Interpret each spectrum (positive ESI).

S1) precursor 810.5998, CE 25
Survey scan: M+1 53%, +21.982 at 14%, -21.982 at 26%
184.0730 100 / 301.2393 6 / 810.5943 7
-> Fragments are those of a phosphatidylcholine. Mass fits PC 38:4, C46H84NO8P, as [M+H]+. It comes off at 1420 s.
Fragment ions: m/z 184.0730 C5H15NO4P+; m/z 301.2393 C17H33O4+; m/z 810.5943 precursor

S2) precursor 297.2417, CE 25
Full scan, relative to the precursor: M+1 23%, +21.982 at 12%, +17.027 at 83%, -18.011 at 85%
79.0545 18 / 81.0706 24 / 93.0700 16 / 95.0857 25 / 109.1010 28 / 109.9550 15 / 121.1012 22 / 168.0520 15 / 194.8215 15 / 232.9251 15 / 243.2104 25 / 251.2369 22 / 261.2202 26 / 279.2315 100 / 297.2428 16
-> Ion formula C18H33O3+; adduct and structure open. (p = 1.00). It comes off at 1421 s.
Fragment ions: m/z 79.0545 C6H7+; m/z 81.0706 C6H9+; m/z 93.0700 C7H9+; m/z 95.0857 C7H11+; m/z 109.1010 C8H13+; m/z 121.1012 C9H13+; m/z 243.2104 C18H27+; m/z 251.2369 C17H31O+; m/z 279.2315 C18H31O2+; m/z 297.2428 precursor

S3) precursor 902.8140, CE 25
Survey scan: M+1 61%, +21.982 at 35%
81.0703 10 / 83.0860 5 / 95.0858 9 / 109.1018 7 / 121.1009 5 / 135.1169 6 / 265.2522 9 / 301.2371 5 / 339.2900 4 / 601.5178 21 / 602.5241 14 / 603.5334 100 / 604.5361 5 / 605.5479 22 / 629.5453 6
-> Level 3: TG 54:3 | C57H104O6 | [M+NH4]+. It comes off at 1422 s.
Fragment ions: m/z 81.0703 C6H9+; m/z 83.0860 C6H11+; m/z 95.0858 C7H11+; m/z 109.1018 C8H13+; m/z 121.1009 C9H13+; m/z 135.1169 C10H15+; m/z 265.2522 C18H33O+; m/z 301.2371 C17H33O4+; m/z 339.2900 C21H39O3+; m/z 601.5178 C39H69O4+; m/z 603.5334 C39H71O4+

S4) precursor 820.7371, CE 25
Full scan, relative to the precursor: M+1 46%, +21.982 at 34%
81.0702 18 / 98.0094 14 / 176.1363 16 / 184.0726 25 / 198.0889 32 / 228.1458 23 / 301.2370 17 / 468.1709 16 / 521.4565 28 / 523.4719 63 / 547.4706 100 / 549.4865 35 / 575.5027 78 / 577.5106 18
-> [M+NH4]+ of TG 48:2, C51H94O6 (rule-based lipid annotation). It comes off at 1423 s.
Fragment ions: m/z 81.0702 C6H9+; m/z 198.0889 C10H14O4+•; m/z 301.2370 C17H33O4+; m/z 521.4565 C33H61O4+; m/z 523.4719 C33H63O4+; m/z 547.4706 C35H63O4+; m/z 549.4865 C35H65O4+; m/z 575.5027 C37H67O4+

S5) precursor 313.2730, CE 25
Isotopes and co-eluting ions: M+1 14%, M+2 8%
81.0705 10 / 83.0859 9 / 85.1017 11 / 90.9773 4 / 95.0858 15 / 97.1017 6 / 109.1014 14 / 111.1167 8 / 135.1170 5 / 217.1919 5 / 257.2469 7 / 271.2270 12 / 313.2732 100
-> Ion formula C19H37O3+; adduct and structure open. May be an in-source fragment. (p = 1.00). It comes off at 1424 s.
Fragment ions: m/z 81.0705 C6H9+; m/z 83.0859 C6H11+; m/z 85.1017 C6H13+; m/z 95.0858 C7H11+; m/z 97.1017 C7H13+; m/z 109.1014 C8H13+; m/z 111.1167 C8H15+; m/z 135.1170 C10H15+; m/z 257.2469 C16H33O2+; m/z 271.2270 C16H31O3+; m/z 313.2732 precursor

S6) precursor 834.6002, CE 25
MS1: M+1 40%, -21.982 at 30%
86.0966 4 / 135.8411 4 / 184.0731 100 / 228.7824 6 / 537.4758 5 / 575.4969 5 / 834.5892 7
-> phosphatidylcholine; PC 40:6; C48H84NO8P; [M+H]+. Only the total of carbons and double bonds is known. It comes off at 1424 s.
Fragment ions: m/z 86.0966 C5H12N+; m/z 184.0731 C5H15NO4P+

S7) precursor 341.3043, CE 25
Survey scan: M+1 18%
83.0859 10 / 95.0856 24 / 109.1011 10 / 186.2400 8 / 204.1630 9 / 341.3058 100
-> Ion formula C21H41O3+; adduct and structure open. May be an in-source fragment. (p = 0.99). It comes off at 1424 s.
Fragment ions: m/z 83.0859 C6H11+; m/z 95.0856 C7H11+; m/z 109.1011 C8H13+; m/z 341.3058 precursor

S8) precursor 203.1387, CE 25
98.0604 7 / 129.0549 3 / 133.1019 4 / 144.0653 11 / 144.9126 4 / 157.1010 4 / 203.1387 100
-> Ion formula C9H19N2O3+; adduct and structure open. (p = 0.98). It comes off at 1425 s.
Fragment ions: m/z 98.0604 C5H8NO+; m/z 129.0549 C6H9O3+; m/z 144.0653 C6H10NO3+; m/z 203.1387 precursor
Ranked candidates for C9H19N2O3 [M]+: C[N+](C)(C)CCCC(=O)NCC(=O)O (in silico) (12%); CC(NC(=O)CC[N+](C)(C)C)C(=O)O (in silico) (5%); C[N+](C)(C)CC(=O)NCCCC(=O)O (in silico) (3%); none of these (80%)

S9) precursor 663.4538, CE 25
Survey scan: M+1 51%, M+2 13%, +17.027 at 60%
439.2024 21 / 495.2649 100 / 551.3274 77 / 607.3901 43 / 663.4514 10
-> [M+H]+, C42H63O4P, CC(C)(C)c1ccc(OP(=O)(Oc2ccc(C(C)(C)C)cc2C(C)(C)C)Oc2ccc(C(C)(C)C)cc2C(C)(C)C)c(C(C)(C)C)c1, Tris(2,4-di-tert-butylphenyl)phosphate [level 2] No standard was run, so an isomer is possible. Class: Organic phosphoric acids and derivatives. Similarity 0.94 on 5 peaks. It comes off at 1425 s.
Fragment ions: m/z 439.2024 C26H32O4P+; m/z 495.2649 C30H40O4P+; m/z 551.3274 C34H48O4P+; m/z 607.3901 C38H56O4P+; m/z 663.4514 precursor

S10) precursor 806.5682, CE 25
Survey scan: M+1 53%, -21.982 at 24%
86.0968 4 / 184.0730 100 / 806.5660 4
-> phosphatidylcholine; PC 38:6; C46H80NO8P; [M+H]+. It comes off at 1425 s.
Fragment ions: m/z 86.0968 C5H12N+; m/z 184.0730 C5H15NO4P+; m/z 806.5660 precursor

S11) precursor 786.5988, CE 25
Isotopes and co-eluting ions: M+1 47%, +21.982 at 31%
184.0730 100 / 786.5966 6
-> PC 36:2, C44H84NO8P, [M+H]+; phosphatidylcholine by its class-specific fragments. It comes off at 1426 s.
Fragment ions: m/z 184.0730 C5H15NO4P+; m/z 786.5966 precursor

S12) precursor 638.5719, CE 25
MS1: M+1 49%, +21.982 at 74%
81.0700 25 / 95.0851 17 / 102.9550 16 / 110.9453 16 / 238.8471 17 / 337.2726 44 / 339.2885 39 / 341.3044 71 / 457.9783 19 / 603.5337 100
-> Level 3: DG 36:2 | C39H72O5 | [M+NH4]+. It comes off at 1426 s.
Fragment ions: m/z 81.0700 C6H9+; m/z 95.0851 C7H11+; m/z 339.2885 C21H39O3+; m/z 341.3044 C21H41O3+; m/z 603.5337 C39H71O4+

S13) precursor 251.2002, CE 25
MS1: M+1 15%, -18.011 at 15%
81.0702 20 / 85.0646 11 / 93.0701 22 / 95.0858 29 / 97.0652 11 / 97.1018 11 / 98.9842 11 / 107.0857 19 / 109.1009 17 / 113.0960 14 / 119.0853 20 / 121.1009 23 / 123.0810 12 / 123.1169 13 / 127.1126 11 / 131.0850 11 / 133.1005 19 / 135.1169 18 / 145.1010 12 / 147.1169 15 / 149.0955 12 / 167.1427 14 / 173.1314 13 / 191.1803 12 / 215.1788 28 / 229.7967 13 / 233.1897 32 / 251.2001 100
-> Ion formula C16H27O2+; adduct and structure open. (p = 1.00). It comes off at 1426 s.
Fragment ions: m/z 81.0702 C6H9+; m/z 85.0646 C5H9O+; m/z 93.0701 C7H9+; m/z 95.0858 C7H11+; m/z 97.0652 C6H9O+; m/z 97.1018 C7H13+; m/z 107.0857 C8H11+; m/z 109.1009 C8H13+; m/z 113.0960 C7H13O+; m/z 119.0853 C9H11+; m/z 121.1009 C9H13+; m/z 123.0810 C8H11O+; m/z 123.1169 C9H15+; m/z 127.1126 C8H15O+; m/z 131.0850 C10H11+; m/z 133.1005 C10H13+; m/z 135.1169 C10H15+; m/z 147.1169 C11H15+; m/z 149.0955 C10H13O+; m/z 167.1427 C11H19O+; m/z 191.1803 C14H23+; m/z 233.1897 C16H25O+; m/z 251.2001 precursor

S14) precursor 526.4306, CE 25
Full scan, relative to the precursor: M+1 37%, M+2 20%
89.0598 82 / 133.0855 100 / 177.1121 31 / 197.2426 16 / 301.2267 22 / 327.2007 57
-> Ion C27H60NO8+, likely [M+NH4]+ of C27H56O8; structure open. Class: Organooxygen compounds. (p = 0.97). It comes off at 1427 s.
Fragment ions: m/z 327.2007 C14H31O8+
Ranked candidates for C27H56O8 [M+NH4]+: CCCCCCCCCCCCCOCCOCCOCCOCCOCCOCCOCCO (19%); CCCCCCCCCCCC(C)OCCOCCOCCOCCOCCOCCOCCO (in silico) (10%); none of these (71%)

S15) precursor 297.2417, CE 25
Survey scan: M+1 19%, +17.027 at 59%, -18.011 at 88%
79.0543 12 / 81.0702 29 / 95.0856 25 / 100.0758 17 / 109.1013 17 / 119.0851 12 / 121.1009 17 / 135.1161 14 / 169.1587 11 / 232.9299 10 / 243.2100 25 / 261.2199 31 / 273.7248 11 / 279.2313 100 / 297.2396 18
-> Ion formula C18H33O3+; adduct and structure open. (p = 1.00). It comes off at 1428 s.
Fragment ions: m/z 79.0543 C6H7+; m/z 81.0702 C6H9+; m/z 95.0856 C7H11+; m/z 109.1013 C8H13+; m/z 119.0851 C9H11+; m/z 121.1009 C9H13+; m/z 169.1587 C11H21O+; m/z 279.2313 C18H31O2+; m/z 297.2396 precursor

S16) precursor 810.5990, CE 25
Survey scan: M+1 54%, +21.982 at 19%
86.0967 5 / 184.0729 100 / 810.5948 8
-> Lipid: PC 38:4 (C46H84NO8P, [M+H]+). It comes off at 1428 s.
Fragment ions: m/z 86.0967 C5H12N+; m/z 184.0729 C5H15NO4P+; m/z 810.5948 precursor

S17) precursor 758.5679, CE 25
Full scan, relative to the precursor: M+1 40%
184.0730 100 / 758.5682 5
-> phosphatidylcholine; PC 34:2; C42H80NO8P; [M+H]+. Only the total of carbons and double bonds is known. It comes off at 1429 s.
Fragment ions: m/z 184.0730 C5H15NO4P+; m/z 758.5682 precursor

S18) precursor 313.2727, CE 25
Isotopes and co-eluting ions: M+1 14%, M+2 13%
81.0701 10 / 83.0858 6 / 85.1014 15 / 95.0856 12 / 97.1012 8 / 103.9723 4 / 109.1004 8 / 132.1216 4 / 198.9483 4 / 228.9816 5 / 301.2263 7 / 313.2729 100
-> Ion formula C19H37O3+; adduct and structure open. Class: Glycerolipids. May be an in-source fragment. (p = 1.00). It comes off at 1431 s.
Fragment ions: m/z 81.0701 C6H9+; m/z 83.0858 C6H11+; m/z 85.1014 C6H13+; m/z 95.0856 C7H11+; m/z 97.1012 C7H13+; m/z 313.2729 precursor

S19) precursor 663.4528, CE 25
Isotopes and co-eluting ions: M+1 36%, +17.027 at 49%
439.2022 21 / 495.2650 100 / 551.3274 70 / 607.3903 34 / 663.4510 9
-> Putatively Tris(2,4-di-tert-butylphenyl)phosphate (C42H63O4P, [M+H]+): CC(C)(C)c1ccc(OP(=O)(Oc2ccc(C(C)(C)C)cc2C(C)(C)C)Oc2ccc(C(C)(C)C)cc2C(C)(C)C)c(C(C)(C)C)c1 A positional isomer or stereoisomer could give the same spectrum. (Organic acids and derivatives > Organic phosphoric acids and derivatives). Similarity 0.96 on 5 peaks. It comes off at 1432 s.
Fragment ions: m/z 439.2022 C26H32O4P+; m/z 495.2650 C30H40O4P+; m/z 551.3274 C34H48O4P+; m/z 607.3903 C38H56O4P+; m/z 663.4510 precursor

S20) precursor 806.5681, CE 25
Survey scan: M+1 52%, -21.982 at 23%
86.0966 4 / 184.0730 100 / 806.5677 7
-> phosphatidylcholine; PC 38:6; C46H80NO8P; [M+H]+. It comes off at 1432 s.
Fragment ions: m/z 86.0966 C5H12N+; m/z 184.0730 C5H15NO4P+; m/z 806.5677 precursor

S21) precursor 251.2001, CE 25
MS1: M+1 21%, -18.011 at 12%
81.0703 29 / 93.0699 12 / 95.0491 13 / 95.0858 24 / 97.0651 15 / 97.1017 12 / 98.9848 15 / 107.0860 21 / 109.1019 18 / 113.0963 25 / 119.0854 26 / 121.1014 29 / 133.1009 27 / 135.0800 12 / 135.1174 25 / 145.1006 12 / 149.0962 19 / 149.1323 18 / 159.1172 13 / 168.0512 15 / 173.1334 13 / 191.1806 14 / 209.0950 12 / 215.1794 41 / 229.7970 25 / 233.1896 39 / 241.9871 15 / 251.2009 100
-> Ion formula C16H27O2+; adduct and structure open. (p = 1.00). It comes off at 1433 s.
Fragment ions: m/z 81.0703 C6H9+; m/z 93.0699 C7H9+; m/z 95.0491 C6H7O+; m/z 95.0858 C7H11+; m/z 97.0651 C6H9O+; m/z 97.1017 C7H13+; m/z 107.0860 C8H11+; m/z 109.1019 C8H13+; m/z 113.0963 C7H13O+; m/z 119.0854 C9H11+; m/z 121.1014 C9H13+; m/z 133.1009 C10H13+; m/z 135.0800 C9H11O+; m/z 135.1174 C10H15+; m/z 149.0962 C10H13O+; m/z 149.1323 C11H17+; m/z 173.1334 C13H17+; m/z 191.1806 C14H23+; m/z 215.1794 C16H23+; m/z 233.1896 C16H25O+; m/z 251.2009 precursor

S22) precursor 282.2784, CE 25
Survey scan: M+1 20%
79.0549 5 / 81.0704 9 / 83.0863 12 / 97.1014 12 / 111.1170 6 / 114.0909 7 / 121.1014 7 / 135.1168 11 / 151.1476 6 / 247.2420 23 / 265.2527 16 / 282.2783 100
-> Ion C18H36NO+, likely [M+H]+ of C18H35NO; structure open. (p = 0.99). It comes off at 1433 s.
Fragment ions: m/z 79.0549 C6H7+; m/z 81.0704 C6H9+; m/z 83.0863 C6H11+; m/z 97.1014 C7H13+; m/z 111.1170 C8H15+; m/z 114.0909 C6H12NO+; m/z 121.1014 C9H13+; m/z 135.1168 C10H15+; m/z 151.1476 C11H19+; m/z 247.2420 C18H31+; m/z 265.2527 C18H33O+; m/z 282.2783 precursor

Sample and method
Instrument: Thermo Q Exactive Plus Orbitrap
Study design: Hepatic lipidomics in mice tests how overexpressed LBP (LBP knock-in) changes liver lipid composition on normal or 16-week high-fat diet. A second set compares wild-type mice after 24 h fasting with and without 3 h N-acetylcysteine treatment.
Run type: pooled QC
Method: positive mode, reversed phase C18
This injection: chromatography: Reversed phase; ACQUITY UPLC CSH C18 (100 x 2.1mm,1.7um); material: Liver
Project: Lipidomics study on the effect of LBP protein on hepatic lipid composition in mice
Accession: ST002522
